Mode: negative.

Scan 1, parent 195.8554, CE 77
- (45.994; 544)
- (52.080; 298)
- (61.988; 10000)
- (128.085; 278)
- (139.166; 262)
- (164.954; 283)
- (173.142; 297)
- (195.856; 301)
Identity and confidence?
No confident match or formula. Observed at 376 s.

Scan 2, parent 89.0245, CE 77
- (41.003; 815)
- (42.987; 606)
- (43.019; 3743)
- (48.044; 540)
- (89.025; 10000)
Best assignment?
Ion formula C3H5O3-; adduct and structure open. Observed at 375 s.
Annotated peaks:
  89.025 precursor
  43.019 C2H3O- loss of CH2O2
  41.003 C2HO- loss of CH4O2

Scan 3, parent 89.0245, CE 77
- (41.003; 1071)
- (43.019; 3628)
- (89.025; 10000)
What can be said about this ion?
Ion formula C3H5O3-; adduct and structure open. Observed at 383 s.
Annotated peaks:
  89.025 precursor
  43.019 C2H3O- loss of CH2O2
  41.003 C2HO- loss of CH4O2

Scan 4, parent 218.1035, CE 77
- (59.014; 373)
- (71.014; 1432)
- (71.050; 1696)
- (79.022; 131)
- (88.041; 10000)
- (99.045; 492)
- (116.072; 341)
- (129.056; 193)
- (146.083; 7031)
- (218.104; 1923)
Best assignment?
C9H17NO5, seen as [M-H]-. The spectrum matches pantothenic acid, OC(=O)CCNC(=O)C(O)C(C)(C)CO (MSI level 2). Observed at 382 s.
Annotated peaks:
  218.104 precursor
  146.083 C6H12NO3- loss of C3H4O2
  129.056 C6H9O3- loss of C3H7NO2
  116.072 C5H10NO2-
  99.045 C5H7O2-
  88.041 C3H6NO2-
  71.050 C4H7O-
  71.014 C3H3O2-
  59.014 C2H3O2- acetate or sugar cross-ring ion

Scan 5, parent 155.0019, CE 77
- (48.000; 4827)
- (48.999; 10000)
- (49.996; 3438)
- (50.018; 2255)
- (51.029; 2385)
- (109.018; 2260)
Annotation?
Unknown. Observed at 378 s.

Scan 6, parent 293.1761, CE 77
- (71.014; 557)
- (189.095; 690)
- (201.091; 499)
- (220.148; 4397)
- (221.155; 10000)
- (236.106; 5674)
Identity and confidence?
Formula only (level 4): ion C17H25O4-; adduct uncertain. Observed at 373 s.
Annotated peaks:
  236.106 C13H16O4-•
  221.155 C14H21O2- loss of C3H4O2
  220.148 C14H20O2-•
  71.014 C3H3O2-

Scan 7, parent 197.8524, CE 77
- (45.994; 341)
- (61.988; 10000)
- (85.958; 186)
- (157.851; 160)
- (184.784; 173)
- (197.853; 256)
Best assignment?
Unknown. Observed at 391 s.

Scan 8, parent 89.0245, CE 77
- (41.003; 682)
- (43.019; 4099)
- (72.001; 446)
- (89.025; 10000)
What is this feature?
Ion formula C3H5O3-; adduct and structure open. Observed at 379 s.
Annotated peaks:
  89.025 precursor
  43.019 C2H3O- loss of CH2O2
  41.003 C2HO- loss of CH4O2

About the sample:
Sample origin: Escherichia coli
MS platform: Thermo Orbitrap Exploris 240
Preparation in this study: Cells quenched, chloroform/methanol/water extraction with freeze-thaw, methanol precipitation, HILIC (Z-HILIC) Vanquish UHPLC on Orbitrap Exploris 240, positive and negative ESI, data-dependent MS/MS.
Material: bacterial cell pellet
Strain: clinical isolate
Time: 2 h
Treatment: untreated growth control
Sample metadata: sample source: E coli bacteria medium supernatant
Dataset: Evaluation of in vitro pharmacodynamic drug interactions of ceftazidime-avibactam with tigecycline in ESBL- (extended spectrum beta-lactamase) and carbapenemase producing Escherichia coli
